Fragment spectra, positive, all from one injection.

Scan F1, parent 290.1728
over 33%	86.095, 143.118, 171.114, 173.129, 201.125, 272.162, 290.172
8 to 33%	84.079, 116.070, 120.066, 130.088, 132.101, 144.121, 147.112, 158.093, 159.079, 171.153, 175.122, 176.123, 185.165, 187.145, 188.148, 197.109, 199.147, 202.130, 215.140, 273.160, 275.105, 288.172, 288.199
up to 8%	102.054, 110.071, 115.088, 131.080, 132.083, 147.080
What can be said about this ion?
Ion C12H24N3O5+, likely [M+H]+ of C12H23N3O5; structure open. (p = 0.95). RT = 97 s.
Peak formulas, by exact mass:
m/z 290.172 C12H24N3O5+ precursor
m/z 272.162 C12H22N3O4+ (H2O lost)
m/z 215.140 C10H19N2O3+ (C2H5NO2 lost)
m/z 201.125 C9H17N2O3+ (C3H7NO2 lost)
m/z 187.145 C9H19N2O2+
m/z 185.165 C10H21N2O+
m/z 175.122 C11H15N2+
m/z 173.129 C8H17N2O2+
m/z 171.114 C8H15N2O2+
m/z 158.093 C6H12N3O2+
m/z 147.112 C6H15N2O2+
m/z 147.080 C10H11O+
m/z 143.118 C7H15N2O+
m/z 132.101 C6H14NO2+
m/z 120.066 C4H10NO3+
m/z 116.070 C5H10NO2+
m/z 115.088 C5H11N2O+
m/z 110.071 C5H8N3+
m/z 102.054 C4H8NO2+
m/z 86.095 C5H12N+
m/z 84.079 C5H10N+

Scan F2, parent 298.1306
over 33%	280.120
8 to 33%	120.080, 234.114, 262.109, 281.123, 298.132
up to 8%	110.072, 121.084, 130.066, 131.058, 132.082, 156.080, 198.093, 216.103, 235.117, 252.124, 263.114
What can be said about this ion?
Ion C14H20NO6+, likely [M+H]+ of C14H19NO6; structure open. (p = 0.94). RT = 98 s.
Chance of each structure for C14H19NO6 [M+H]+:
O=C(O)C(Cc1ccccc1)NCC1(O)OCC(O)C1O, p=0.24
O=C(O)C(Cc1ccccc1)NCC(=O)C(O)C(O)CO, p=0.19
none of these, p=0.57
Peak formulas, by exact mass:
m/z 298.132 C14H20NO6+ precursor
m/z 280.120 C14H18NO5+ (H2O lost)
m/z 262.109 C14H16NO4+ (2 H2O lost)
m/z 252.124 C13H18NO4+ (CH2O2 lost)
m/z 234.114 C13H16NO3+ (CH2O2 + H2O lost)
m/z 216.103 C13H14NO2+ (CH6O4 lost)
m/z 156.080 C11H10N+
m/z 130.066 C9H8N+
m/z 120.080 C8H10N+

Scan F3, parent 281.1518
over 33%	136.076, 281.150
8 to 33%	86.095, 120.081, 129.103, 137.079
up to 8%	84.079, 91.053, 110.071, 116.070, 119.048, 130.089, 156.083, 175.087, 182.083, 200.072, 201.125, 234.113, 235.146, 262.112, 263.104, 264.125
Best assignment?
[M+H]+ of C14H20N2O4. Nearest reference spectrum Tyrosyl-Valine, CC(C)C(NC(=O)C(N)Cc1ccc(O)cc1)C(=O)O; the fit is partial, so an isomer is as likely. RT = 100 s.
Peak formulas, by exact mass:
m/z 281.150 C14H21N2O4+ precursor
m/z 264.125 C14H18NO4+ (NH3 lost)
m/z 235.146 C13H19N2O2+ (CH2O2 lost)
m/z 201.125 C9H17N2O3+ (C5H4O lost)
m/z 136.076 C8H10NO+
m/z 129.103 C6H13N2O+
m/z 120.081 C8H10N+
m/z 119.048 C8H7O+
m/z 116.070 C5H10NO2+
m/z 91.053 C7H7+
m/z 86.095 C5H12N+

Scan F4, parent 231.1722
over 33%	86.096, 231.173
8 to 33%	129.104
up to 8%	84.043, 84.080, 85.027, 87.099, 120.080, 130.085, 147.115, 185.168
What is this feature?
Tentative: H-Ile-Val-OH (C11H22N2O3, [M+H]+), CC(C)C(NC(=O)C(N)C(C)CC)C(=O)O, or a close isomer. Could also be CCCCNCC(=O)NC(C(=O)O)C(C)C. RT = 101 s.
Peak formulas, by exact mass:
m/z 231.173 C11H23N2O3+ precursor
m/z 86.096 C5H12N+
m/z 85.027 C4H5O2+

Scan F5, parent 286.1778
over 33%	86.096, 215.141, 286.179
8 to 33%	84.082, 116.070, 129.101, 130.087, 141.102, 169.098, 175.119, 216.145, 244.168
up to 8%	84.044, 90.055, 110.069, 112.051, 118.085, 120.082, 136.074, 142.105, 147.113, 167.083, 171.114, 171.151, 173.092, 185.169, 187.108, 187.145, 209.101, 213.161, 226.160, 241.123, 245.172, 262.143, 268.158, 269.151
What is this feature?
Ion C13H24N3O4+, likely [M+H]+ of C13H23N3O4; structure open. (p = 0.76). RT = 101 s.
Chance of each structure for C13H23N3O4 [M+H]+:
Ala-Pro-Val, CC(N)C(=O)N1CCCC1C(=O)NC(C(=O)O)C(C)C, p=0.24
none of these, p=0.76
Peak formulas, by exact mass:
m/z 286.179 C13H24N3O4+ precursor
m/z 269.151 C13H21N2O4+ (NH3 lost)
m/z 213.161 C11H21N2O2+ (C2H3NO2 lost)
m/z 187.145 C9H19N2O2+ (C4H5NO2 lost)
m/z 187.108 C8H15N2O3+ (C5H9NO lost)
m/z 173.092 C7H13N2O3+
m/z 171.151 C9H19N2O+
m/z 171.114 C8H15N2O2+
m/z 169.098 C8H13N2O2+
m/z 147.113 C6H15N2O2+
m/z 141.102 C7H13N2O+
m/z 130.087 C6H12NO2+
m/z 129.101 C6H13N2O+
m/z 118.085 C5H12NO2+
m/z 116.070 C5H10NO2+
m/z 112.051 C4H6N3O+
m/z 86.096 C5H12N+
m/z 84.082 C5H10N+
m/z 84.044 C4H6NO+

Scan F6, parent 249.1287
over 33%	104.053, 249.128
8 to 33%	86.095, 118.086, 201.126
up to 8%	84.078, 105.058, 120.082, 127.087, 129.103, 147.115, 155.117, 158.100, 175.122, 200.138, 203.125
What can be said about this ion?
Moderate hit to met-val, CSCCC(N)C(=O)NC(C(=O)O)C(C)C; C10H20N2O3S as [M+H]+. The formula is firmer than the structure. RT = 102 s.
Peak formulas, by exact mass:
m/z 249.128 C10H21N2O3S+ precursor
m/z 158.100 C8H16NS+ (C2H5NO3 lost)
m/z 155.117 C8H15N2O+ (C2H6O2S lost)
m/z 129.103 C6H13N2O+
m/z 127.087 C6H11N2O+
m/z 120.082 C8H10N+
m/z 118.086 C5H12NO2+
m/z 104.053 C4H10NS+
m/z 86.095 C5H12N+

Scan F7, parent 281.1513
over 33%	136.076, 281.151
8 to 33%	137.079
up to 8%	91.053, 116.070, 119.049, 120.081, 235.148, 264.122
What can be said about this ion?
Level 2: Tyrosyl-Valine | C14H20N2O4 | [M+H]+ | O=C(O)C(NC(=O)C(N)Cc1ccc(O)cc1)C(C)C. RT = 103 s.
Peak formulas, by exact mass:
m/z 281.151 C14H21N2O4+ precursor
m/z 264.122 C14H18NO4+ (NH3 lost)
m/z 136.076 C8H10NO+ tyrosine immonium
m/z 120.081 C8H10N+ phenylalanine immonium
m/z 119.049 C8H7O+
m/z 116.070 C5H10NO2+ from *NC(C(=O)O)C(C)C
m/z 91.053 C7H7+ benzyl/tropylium

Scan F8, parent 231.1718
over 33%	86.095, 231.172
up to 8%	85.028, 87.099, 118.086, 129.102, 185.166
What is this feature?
H-Ile-Val-OH, C11H22N2O3, [M+H]+, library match (level 2). SMILES CC(C)C(NC(=O)C(N)C(C)CC)C(=O)O Could also be CCCCNCC(=O)NC(C(=O)O)C(C)C. RT = 104 s.
Peak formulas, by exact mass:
m/z 231.172 C11H23N2O3+ precursor
m/z 185.166 C10H21N2O+ (CH2O2 lost)
m/z 86.095 C5H12N+
m/z 85.028 C4H5O2+

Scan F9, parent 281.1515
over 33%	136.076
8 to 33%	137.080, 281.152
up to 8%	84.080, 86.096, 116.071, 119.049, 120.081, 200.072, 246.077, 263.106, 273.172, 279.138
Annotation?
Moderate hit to Tyrosyl-Valine, CC(C)C(NC(=O)C(N)Cc1ccc(O)cc1)C(=O)O; C14H20N2O4 as [M+H]+. The formula is firmer than the structure. RT = 104 s.
Peak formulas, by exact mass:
m/z 281.152 C14H21N2O4+ precursor
m/z 136.076 C8H10NO+
m/z 120.081 C8H10N+
m/z 119.049 C8H7O+
m/z 116.071 C5H10NO2+
m/z 86.096 C5H12N+
m/z 84.080 C5H10N+

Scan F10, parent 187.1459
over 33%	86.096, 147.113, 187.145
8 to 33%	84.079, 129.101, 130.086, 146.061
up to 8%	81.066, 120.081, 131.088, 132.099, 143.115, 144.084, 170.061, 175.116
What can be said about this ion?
The ion is C9H19N2O2+. (p = 0.97). RT = 105 s.
Peak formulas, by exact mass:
m/z 187.145 C9H19N2O2+ precursor
m/z 147.113 C6H15N2O2+ (C3H4 lost)
m/z 130.086 C6H12NO2+ (C3H7N lost)
m/z 129.101 C6H13N2O+ (C3H6O lost)
m/z 86.096 C5H12N+
m/z 84.079 C5H10N+

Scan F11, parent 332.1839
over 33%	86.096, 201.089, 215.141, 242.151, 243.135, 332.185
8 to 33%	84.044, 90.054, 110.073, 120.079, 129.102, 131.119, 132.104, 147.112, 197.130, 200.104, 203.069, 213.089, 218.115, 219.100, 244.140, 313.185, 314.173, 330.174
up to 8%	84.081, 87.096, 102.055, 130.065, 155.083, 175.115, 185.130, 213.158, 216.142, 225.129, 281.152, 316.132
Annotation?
Ion C14H26N3O6+, likely [M+H]+ of C14H25N3O6; structure open. (p = 0.95). RT = 106 s.
Peak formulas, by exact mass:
m/z 332.185 C14H26N3O6+ precursor
m/z 314.173 C14H24N3O5+ (H2O lost)
m/z 243.135 C11H19N2O4+ (C3H7NO2 lost)
m/z 213.158 C11H21N2O2+
m/z 213.089 C9H13N2O4+
m/z 203.069 C12H11O3+
m/z 200.104 C8H14N3O3+
m/z 197.130 C10H17N2O2+
m/z 147.112 C6H15N2O2+
m/z 131.119 C6H15N2O+
m/z 130.065 C9H8N+
m/z 129.102 C6H13N2O+
m/z 102.055 C4H8NO2+
m/z 90.054 C3H8NO2+
m/z 86.096 C5H12N+
m/z 84.081 C5H10N+
m/z 84.044 C4H6NO+

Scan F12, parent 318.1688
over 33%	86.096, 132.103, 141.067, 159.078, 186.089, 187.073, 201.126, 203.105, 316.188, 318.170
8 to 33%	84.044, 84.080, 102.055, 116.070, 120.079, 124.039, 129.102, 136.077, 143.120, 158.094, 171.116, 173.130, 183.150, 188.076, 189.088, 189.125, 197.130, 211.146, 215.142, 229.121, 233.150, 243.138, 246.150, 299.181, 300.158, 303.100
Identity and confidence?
Ion C13H24N3O6+, likely [M+H]+ of C13H23N3O6; structure open. (p = 0.98). RT = 107 s.
Peak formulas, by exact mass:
m/z 318.170 C13H24N3O6+ precursor
m/z 233.150 C10H21N2O4+ (C3H3NO2 lost)
m/z 197.130 C10H17N2O2+
m/z 189.088 C7H13N2O4+
m/z 183.150 C10H19N2O+
m/z 141.067 C6H9N2O2+
m/z 136.077 C8H10NO+
m/z 132.103 C6H14NO2+
m/z 129.102 C6H13N2O+
m/z 124.039 C6H6NO2+
m/z 120.079 C8H10N+
m/z 116.070 C5H10NO2+
m/z 102.055 C4H8NO2+
m/z 86.096 C5H12N+
m/z 84.080 C5H10N+
m/z 84.044 C4H6NO+

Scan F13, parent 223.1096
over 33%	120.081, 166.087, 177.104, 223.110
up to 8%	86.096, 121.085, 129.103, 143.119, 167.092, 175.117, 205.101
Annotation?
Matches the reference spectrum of Glycyl-L-phenylalanine. Formula C11H14N2O3, ion [M+H]+, structure NCC(=O)NC(Cc1ccccc1)C(=O)O. RT = 108 s.
Peak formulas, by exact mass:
m/z 223.110 C11H15N2O3+ precursor
m/z 166.087 C9H12NO2+ from *NC(Cc1ccccc1)C(=O)O
m/z 120.081 C8H10N+ phenylalanine immonium

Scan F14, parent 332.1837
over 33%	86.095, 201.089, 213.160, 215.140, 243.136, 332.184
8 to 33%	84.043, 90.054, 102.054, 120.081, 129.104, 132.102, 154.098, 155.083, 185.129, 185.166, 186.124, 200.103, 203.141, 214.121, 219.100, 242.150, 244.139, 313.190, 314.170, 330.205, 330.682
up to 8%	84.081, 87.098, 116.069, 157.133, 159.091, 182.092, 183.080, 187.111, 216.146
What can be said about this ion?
Ion C14H26N3O6+, likely [M+H]+ of C14H25N3O6; structure open. (p = 0.97). RT = 109 s.
Peak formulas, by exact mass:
m/z 332.184 C14H26N3O6+ precursor
m/z 314.170 C14H24N3O5+ (H2O lost)
m/z 243.136 C11H19N2O4+ (C3H7NO2 lost)
m/z 242.150 C11H20N3O3+ (C3H6O3 lost)
m/z 215.140 C10H19N2O3+
m/z 213.160 C11H21N2O2+
m/z 200.103 C8H14N3O3+
m/z 187.111 C13H15O+
m/z 186.124 C8H16N3O2+
m/z 185.166 C10H21N2O+
m/z 185.129 C9H17N2O2+
m/z 183.080 C13H11O+
m/z 182.092 C8H12N3O2+
m/z 159.091 C10H11N2+
m/z 157.133 C8H17N2O+
m/z 155.083 C7H11N2O2+
m/z 154.098 C7H12N3O+
m/z 132.102 C6H14NO2+
m/z 129.104 C6H13N2O+
m/z 120.081 C8H10N+
m/z 116.069 C5H10NO2+
m/z 102.054 C4H8NO2+
m/z 90.054 C3H8NO2+
m/z 86.095 C5H12N+
m/z 84.081 C5H10N+

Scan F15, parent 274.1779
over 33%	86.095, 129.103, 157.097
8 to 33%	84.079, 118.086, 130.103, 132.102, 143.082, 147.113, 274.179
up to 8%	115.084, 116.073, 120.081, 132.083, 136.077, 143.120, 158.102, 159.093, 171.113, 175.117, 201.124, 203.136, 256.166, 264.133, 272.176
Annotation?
Ion C12H24N3O4+, likely [M+H]+ of C12H23N3O4; structure open. (p = 0.98). RT = 111 s.
Peak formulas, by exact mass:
m/z 274.179 C12H24N3O4+ precursor
m/z 256.166 C12H22N3O3+ (H2O lost)
m/z 201.124 C9H17N2O3+ (C3H7NO lost)
m/z 157.097 C7H13N2O2+
m/z 147.113 C6H15N2O2+
m/z 143.082 C6H11N2O2+
m/z 136.077 C8H10NO+
m/z 132.102 C6H14NO2+
m/z 129.103 C6H13N2O+
m/z 120.081 C8H10N+
m/z 118.086 C5H12NO2+
m/z 86.095 C5H12N+

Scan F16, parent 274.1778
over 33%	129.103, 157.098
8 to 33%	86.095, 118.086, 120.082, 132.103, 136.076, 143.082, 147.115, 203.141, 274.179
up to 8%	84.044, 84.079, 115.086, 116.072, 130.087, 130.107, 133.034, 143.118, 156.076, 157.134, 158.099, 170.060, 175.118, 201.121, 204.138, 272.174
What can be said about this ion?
Ion C12H24N3O4+, likely [M+H]+ of C12H23N3O4; structure open. (p = 0.99). RT = 112 s.
Peak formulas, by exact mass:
m/z 274.179 C12H24N3O4+ precursor
m/z 157.134 C8H17N2O+
m/z 157.098 C7H13N2O2+
m/z 143.118 C7H15N2O+
m/z 143.082 C6H11N2O2+
m/z 136.076 C8H10NO+
m/z 132.103 C6H14NO2+
m/z 130.087 C6H12NO2+
m/z 129.103 C6H13N2O+
m/z 120.082 C8H10N+
m/z 118.086 C5H12NO2+
m/z 115.086 C5H11N2O+
m/z 86.095 C5H12N+

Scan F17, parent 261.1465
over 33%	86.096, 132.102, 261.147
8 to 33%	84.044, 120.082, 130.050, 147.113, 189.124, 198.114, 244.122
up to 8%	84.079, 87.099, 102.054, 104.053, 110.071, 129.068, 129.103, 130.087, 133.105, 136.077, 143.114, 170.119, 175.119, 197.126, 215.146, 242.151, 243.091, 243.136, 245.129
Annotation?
[M+H]+ of C11H20N2O5. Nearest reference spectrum gamma-Glutamylleucine, C(=O)(O)C(N)CCC(=O)NC(CC(C)C)C(=O)O; the fit is partial, so an isomer is as likely. RT = 112 s.
Peak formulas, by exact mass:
m/z 261.147 C11H21N2O5+ precursor
m/z 243.136 C11H19N2O4+ (H2O lost)
m/z 198.114 C10H16NO3+ (CH5NO2 lost)
m/z 170.119 C9H16NO2+ (C2H5NO3 lost)
m/z 132.102 C6H14NO2+
m/z 130.050 C5H8NO3+
m/z 102.054 C4H8NO2+
m/z 86.096 C5H12N+
m/z 84.044 C4H6NO+

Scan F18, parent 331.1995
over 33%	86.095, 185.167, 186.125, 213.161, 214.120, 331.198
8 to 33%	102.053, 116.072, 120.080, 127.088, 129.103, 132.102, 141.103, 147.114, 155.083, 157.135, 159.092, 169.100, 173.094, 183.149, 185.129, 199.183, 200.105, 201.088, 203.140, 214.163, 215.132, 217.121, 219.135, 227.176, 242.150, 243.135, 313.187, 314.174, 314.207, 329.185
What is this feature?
Ion C14H27N4O5+, likely [M+H]+ of C14H26N4O5; structure open. (p = 0.97). RT = 112 s.
Peak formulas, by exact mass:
m/z 331.198 C14H27N4O5+ precursor
m/z 314.174 C14H24N3O5+ (NH3 lost)
m/z 313.187 C14H25N4O4+ (H2O lost)
m/z 243.135 C11H19N2O4+ (C3H8N2O lost)
m/z 242.150 C11H20N3O3+ (C3H7NO2 lost)
m/z 227.176 C12H23N2O2+
m/z 219.135 C9H19N2O4+
m/z 214.120 C9H16N3O3+
m/z 213.161 C11H21N2O2+
m/z 203.140 C9H19N2O3+
m/z 201.088 C8H13N2O4+
m/z 185.129 C9H17N2O2+
m/z 183.149 C10H19N2O+
m/z 159.092 C10H11N2+
m/z 157.135 C8H17N2O+
m/z 155.083 C7H11N2O2+
m/z 147.114 C6H15N2O2+
m/z 141.103 C7H13N2O+
m/z 132.102 C6H14NO2+
m/z 129.103 C6H13N2O+
m/z 127.088 C6H11N2O+
m/z 120.080 C8H10N+
m/z 86.095 C5H12N+

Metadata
Organism or sample type: Mus musculus
Mass spectrometer: maXis
Genotype: Iga knockout
Time: 11 months
Extract: ethanol-water (9:1)
Method: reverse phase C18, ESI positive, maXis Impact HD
Treatment: high-fat diet
Material: feces
Health: obese no IgA
Strain: C57Bl/6
Antibiotics: none
Study: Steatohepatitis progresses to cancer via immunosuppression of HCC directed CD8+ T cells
